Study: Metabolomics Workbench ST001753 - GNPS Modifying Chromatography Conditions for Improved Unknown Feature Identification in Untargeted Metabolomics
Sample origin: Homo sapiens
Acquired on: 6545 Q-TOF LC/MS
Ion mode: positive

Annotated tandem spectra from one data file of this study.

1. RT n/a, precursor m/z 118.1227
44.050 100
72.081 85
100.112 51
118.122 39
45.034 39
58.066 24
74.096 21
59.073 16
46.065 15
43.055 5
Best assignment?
[M+H]+ of N,N-Diethylethanolamine (C6H15NO); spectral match. CCN(CC)CCO.
Peaks: 44.050: C2H6N+ (C4H10O lost) | 45.034: C2H5O+ (C4H11N lost) | 46.065: C2H8N+ (C4H8O lost) | 58.066: C3H8N+ (C3H8O lost) | 72.081: C4H10N+ (C2H6O lost) | 74.096: C4H12N+ (C2H4O lost) | 100.112: C6H14N+ (H2O lost) | 118.122: C6H16NO+ (precursor)

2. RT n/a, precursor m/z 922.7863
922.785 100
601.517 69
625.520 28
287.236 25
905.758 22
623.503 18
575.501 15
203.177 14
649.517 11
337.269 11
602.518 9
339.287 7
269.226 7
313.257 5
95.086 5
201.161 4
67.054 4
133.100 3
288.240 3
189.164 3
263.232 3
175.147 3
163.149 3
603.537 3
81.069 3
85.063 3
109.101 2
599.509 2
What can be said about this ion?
Level 3: TG 56:7 | C59H100O6 | [M+NH4]+.
Peaks: 67.054: C5H7+ | 95.086: C7H11+ | 189.164: C14H21+ | 269.226: C20H29+ | 287.236: C20H31O+ | 339.287: C21H39O3+ | 575.501: C37H67O4+ | 601.517: C39H69O4+ | 623.503: C41H67O4+ | 625.520: C41H69O4+ | 649.517: C43H69O4+ | 905.758: C59H101O6+ (NH3 lost) | 922.785: C59H104NO6+ (precursor)

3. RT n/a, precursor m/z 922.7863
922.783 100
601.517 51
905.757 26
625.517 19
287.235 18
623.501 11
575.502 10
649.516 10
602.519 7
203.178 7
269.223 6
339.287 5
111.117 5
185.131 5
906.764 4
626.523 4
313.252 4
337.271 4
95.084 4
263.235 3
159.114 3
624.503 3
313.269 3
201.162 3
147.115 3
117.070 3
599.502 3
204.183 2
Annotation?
triacylglycerol; TG 56:7; C59H100O6; [M+NH4]+.
Peaks: 95.084: C7H11+ | 111.117: C8H15+ | 117.070: C9H9+ | 203.178: C15H23+ | 313.252: C22H33O+ | 339.287: C21H39O3+ | 575.502: C37H67O4+ | 599.502: C39H67O4+ | 601.517: C39H69O4+ | 623.501: C41H67O4+ | 625.517: C41H69O4+ | 649.516: C43H69O4+ | 905.757: C59H101O6+ (NH3 lost) | 922.783: C59H104NO6+ (precursor)

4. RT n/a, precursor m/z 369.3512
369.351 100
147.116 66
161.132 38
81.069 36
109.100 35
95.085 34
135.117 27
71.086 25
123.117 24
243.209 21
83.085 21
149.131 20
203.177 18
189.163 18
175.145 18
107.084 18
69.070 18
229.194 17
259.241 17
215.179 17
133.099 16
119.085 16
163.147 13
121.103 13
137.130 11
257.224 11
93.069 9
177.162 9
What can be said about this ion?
Composition C27H45+; not identified further. Estimated probability 1.00.
Peaks: 69.070: C5H9+ | 71.086: C5H11+ | 81.069: C6H9+ | 83.085: C6H11+ | 93.069: C7H9+ | 95.085: C7H11+ | 107.084: C8H11+ | 109.100: C8H13+ | 119.085: C9H11+ | 123.117: C9H15+ | 135.117: C10H15+ | 147.116: C11H15+ | 149.131: C11H17+ | 161.132: C12H17+ | 163.147: C12H19+ | 189.163: C14H21+ | 215.179: C16H23+ | 229.194: C17H25+ | 243.209: C18H27+ | 259.241: C19H31+ | 369.351: C27H45+ (precursor)

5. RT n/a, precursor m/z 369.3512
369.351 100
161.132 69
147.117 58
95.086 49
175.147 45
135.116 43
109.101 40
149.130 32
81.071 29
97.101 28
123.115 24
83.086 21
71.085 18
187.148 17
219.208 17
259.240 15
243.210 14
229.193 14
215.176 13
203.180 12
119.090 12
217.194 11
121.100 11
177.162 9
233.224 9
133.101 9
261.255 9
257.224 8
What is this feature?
Composition C27H45+; not identified further. Estimated probability 1.00.
Peaks: 71.085: C5H11+ | 83.086: C6H11+ | 95.086: C7H11+ | 97.101: C7H13+ | 109.101: C8H13+ | 121.100: C9H13+ | 133.101: C10H13+ | 135.116: C10H15+ | 147.117: C11H15+ | 161.132: C12H17+ | 187.148: C14H19+ | 203.180: C15H23+ | 217.194: C16H25+ | 243.210: C18H27+ | 369.351: C27H45+ (precursor)

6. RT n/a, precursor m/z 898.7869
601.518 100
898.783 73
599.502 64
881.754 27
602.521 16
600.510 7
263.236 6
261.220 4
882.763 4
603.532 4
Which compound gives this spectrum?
triacylglycerol; TG 54:5; C57H100O6; [M+NH4]+.
Peaks: 261.220: C18H29O+ | 263.236: C18H31O+ | 599.502: C39H67O4+ | 601.518: C39H69O4+ | 881.754: C57H101O6+ (NH3 lost) | 898.783: C57H104NO6+ (precursor)

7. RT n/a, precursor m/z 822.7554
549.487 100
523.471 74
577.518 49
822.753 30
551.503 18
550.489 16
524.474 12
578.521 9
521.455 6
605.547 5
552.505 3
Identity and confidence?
[M+NH4]+ of TG 48:1, C51H96O6 (rule-based lipid annotation).
Peaks: 521.455: C33H61O4+ | 523.471: C33H63O4+ | 549.487: C35H65O4+ | 551.503: C35H67O4+ | 577.518: C37H69O4+ | 605.547: C39H73O4+ | 822.753: C51H100NO6+ (precursor)

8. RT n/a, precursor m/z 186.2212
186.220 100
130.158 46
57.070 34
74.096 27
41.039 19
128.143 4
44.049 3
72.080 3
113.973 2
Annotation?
Composition C12H28N+; not identified further. Estimated probability 1.00.
Peaks: 41.039: C3H5+ | 44.049: C2H6N+ | 57.070: C4H9+ | 72.080: C4H10N+ | 74.096: C4H12N+ | 128.143: C8H18N+ (C4H10 lost) | 130.158: C8H20N+ (C4H8 lost) | 186.220: C12H28N+ (precursor)

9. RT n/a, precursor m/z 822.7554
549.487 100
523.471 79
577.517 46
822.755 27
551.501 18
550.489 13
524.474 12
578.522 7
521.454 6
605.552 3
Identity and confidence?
triacylglycerol; TG 48:1; C51H96O6; [M+NH4]+.
Peaks: 521.454: C33H61O4+ | 523.471: C33H63O4+ | 549.487: C35H65O4+ | 551.501: C35H67O4+ | 577.517: C37H69O4+ | 822.755: C51H100NO6+ (precursor)

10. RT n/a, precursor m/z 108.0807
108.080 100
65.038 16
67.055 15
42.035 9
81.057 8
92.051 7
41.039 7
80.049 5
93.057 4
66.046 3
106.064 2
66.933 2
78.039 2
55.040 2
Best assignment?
2,6-Dimethylpyridine, C7H9N, [M+H]+, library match (level 2). SMILES Cc1cccc(C)n1.
Peaks: 41.039: C3H5+ (C4H5N lost) | 65.038: C5H5+ (C2H5N lost) | 67.055: C5H7+ (C2H3N lost) | 80.049: C5H6N+ (C2H4 lost) | 93.057: C6H7N+• | 108.080: C7H10N+ (precursor)

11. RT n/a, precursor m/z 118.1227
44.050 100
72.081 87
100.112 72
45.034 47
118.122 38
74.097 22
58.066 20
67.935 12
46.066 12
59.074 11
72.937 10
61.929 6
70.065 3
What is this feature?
Level 2: N,N-Diethylethanolamine | C6H15NO | [M+H]+ | CCN(CC)CCO.
Peaks: 44.050: C2H6N+ (C4H10O lost) | 45.034: C2H5O+ (C4H11N lost) | 58.066: C3H8N+ (C3H8O lost) | 70.065: C4H8N+ (C2H8O lost) | 72.081: C4H10N+ (C2H6O lost) | 74.097: C4H12N+ (C2H4O lost) | 100.112: C6H14N+ (H2O lost) | 118.122: C6H16NO+ (precursor)

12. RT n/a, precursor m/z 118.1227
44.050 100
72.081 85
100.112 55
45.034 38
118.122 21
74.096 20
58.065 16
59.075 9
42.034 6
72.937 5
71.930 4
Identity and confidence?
C6H15NO, seen as [M+H]+. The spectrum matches N,N-Diethylethanolamine, CCN(CC)CCO (MSI level 2).
Peaks: 44.050: C2H6N+ (C4H10O lost) | 45.034: C2H5O+ (C4H11N lost) | 58.065: C3H8N+ (C3H8O lost) | 72.081: C4H10N+ (C2H6O lost) | 74.096: C4H12N+ (C2H4O lost) | 100.112: C6H14N+ (H2O lost) | 118.122: C6H16NO+ (precursor)

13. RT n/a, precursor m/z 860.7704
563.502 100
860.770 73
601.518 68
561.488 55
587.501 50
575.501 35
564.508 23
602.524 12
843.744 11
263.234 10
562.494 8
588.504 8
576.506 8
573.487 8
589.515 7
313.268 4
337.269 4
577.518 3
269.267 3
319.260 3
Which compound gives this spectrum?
triacylglycerol; TG 51:3; C54H98O6; [M+NH4]+. Only the total of carbons and double bonds is known.
Peaks: 561.488: C36H65O4+ | 563.502: C36H67O4+ | 573.487: C37H65O4+ | 575.501: C37H67O4+ | 587.501: C38H67O4+ | 601.518: C39H69O4+ | 843.744: C54H99O6+ (NH3 lost) | 860.770: C54H102NO6+ (precursor)

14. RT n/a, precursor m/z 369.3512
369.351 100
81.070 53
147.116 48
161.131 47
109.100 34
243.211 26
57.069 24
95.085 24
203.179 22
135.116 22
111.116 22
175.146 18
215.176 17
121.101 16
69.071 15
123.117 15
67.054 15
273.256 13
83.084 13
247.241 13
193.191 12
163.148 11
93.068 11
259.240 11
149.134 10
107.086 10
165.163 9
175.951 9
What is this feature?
Composition C27H45+; not identified further. Estimated probability 1.00.
Possible structures (probability): Cholestan-3-One, CC(C)CCCC(C)C1CCC2C3CCC4CC(=O)CCC4(C)C3CCC12C as [M+H-H2O]+, p=0.18 | 5-beta-cholestan-3-beta,6-beta-diol, CC(C)CCCC(C)C1CCC2C3CC(O)C4CC(O)CCC4(C)C3CCC12C as [M+H-2H2O]+, p=0.07 | 5beta-cholestane-3alpha,7alpha-diol, CC(C)CCCC(C)C1CCC2C3C(O)CC4CC(O)CCC4(C)C3CCC12C as [M+H-2H2O]+, p=0.06 | 5alpha-Hydroxycholesterol, CC(C)CCCC(C)C1CCC2C3CCC4(O)CC(O)CCC4(C)C3CCC12C as [M+H-2H2O]+, p=0.06 | CC(C)CCCC(C)C1CCC2C3CCC4CC(O)CC(O)C4(C)C3CCC12C as [M+H-2H2O]+, p=0.05 | not listed, p=0.58
Peaks: 57.069: C4H9+ | 67.054: C5H7+ | 81.070: C6H9+ | 95.085: C7H11+ | 109.100: C8H13+ | 111.116: C8H15+ | 121.101: C9H13+ | 123.117: C9H15+ | 135.116: C10H15+ | 147.116: C11H15+ | 163.148: C12H19+ | 165.163: C12H21+ | 203.179: C15H23+ | 243.211: C18H27+ | 247.241: C18H31+ | 369.351: C27H45+ (precursor)

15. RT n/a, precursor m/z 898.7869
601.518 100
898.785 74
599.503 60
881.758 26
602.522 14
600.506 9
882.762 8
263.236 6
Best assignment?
[M+NH4]+ of TG 54:5, C57H100O6 (rule-based lipid annotation).
Peaks: 263.236: C18H31O+ | 599.503: C39H67O4+ | 601.518: C39H69O4+ | 881.758: C57H101O6+ (NH3 lost) | 898.785: C57H104NO6+ (precursor)

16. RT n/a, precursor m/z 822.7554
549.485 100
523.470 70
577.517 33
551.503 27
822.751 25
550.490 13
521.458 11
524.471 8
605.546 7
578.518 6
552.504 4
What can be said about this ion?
[M+NH4]+ of TG 48:1, C51H96O6 (rule-based lipid annotation).
Peaks: 523.470: C33H63O4+ | 549.485: C35H65O4+ | 551.503: C35H67O4+ | 577.517: C37H69O4+ | 822.751: C51H100NO6+ (precursor)

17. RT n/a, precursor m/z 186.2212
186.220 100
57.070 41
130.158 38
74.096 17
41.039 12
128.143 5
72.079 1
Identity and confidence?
Putatively Tributylamine (C12H27N, [M+H]+): C(C)CCN(CCCC)CCCC.
Peaks: 57.070: C4H9+ (piece *CCCC) | 74.096: C4H12N+ | 128.143: C8H18N+ (piece *N(CCCC)CCCC) | 130.158: C8H20N+ (piece *N(CCCC)CCCC) | 186.220: C12H28N+ (precursor)

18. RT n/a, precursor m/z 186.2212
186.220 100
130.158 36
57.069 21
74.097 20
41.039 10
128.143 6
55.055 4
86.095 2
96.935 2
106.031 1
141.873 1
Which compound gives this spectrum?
Composition C12H28N+; not identified further. Estimated probability 1.00.
Peaks: 41.039: C3H5+ | 55.055: C4H7+ | 57.069: C4H9+ | 74.097: C4H12N+ | 86.095: C5H12N+ | 128.143: C8H18N+ (C4H10 lost) | 130.158: C8H20N+ (C4H8 lost) | 186.220: C12H28N+ (precursor)

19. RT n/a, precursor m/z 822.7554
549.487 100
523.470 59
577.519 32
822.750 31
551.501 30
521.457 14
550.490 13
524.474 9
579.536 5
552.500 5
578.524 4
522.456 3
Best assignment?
Lipid: TG 48:1 (C51H96O6, [M+NH4]+).
Peaks: 521.457: C33H61O4+ | 523.470: C33H63O4+ | 549.487: C35H65O4+ | 551.501: C35H67O4+ | 552.500: C34H66NO4+ | 577.519: C37H69O4+ | 822.750: C51H100NO6+ (precursor)

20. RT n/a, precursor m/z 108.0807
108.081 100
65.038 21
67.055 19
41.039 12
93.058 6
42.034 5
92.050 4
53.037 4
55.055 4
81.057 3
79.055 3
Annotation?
[M+H]+ of 2,6-Dimethylpyridine (C7H9N); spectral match. Cc1cccc(C)n1.
Peaks: 41.039: C3H5+ (C4H5N lost) | 42.034: C2H4N+ (C5H6 lost) | 65.038: C5H5+ (C2H5N lost) | 67.055: C5H7+ (C2H3N lost) | 92.050: C6H6N+ (CH4 lost) | 108.081: C7H10N+ (precursor)
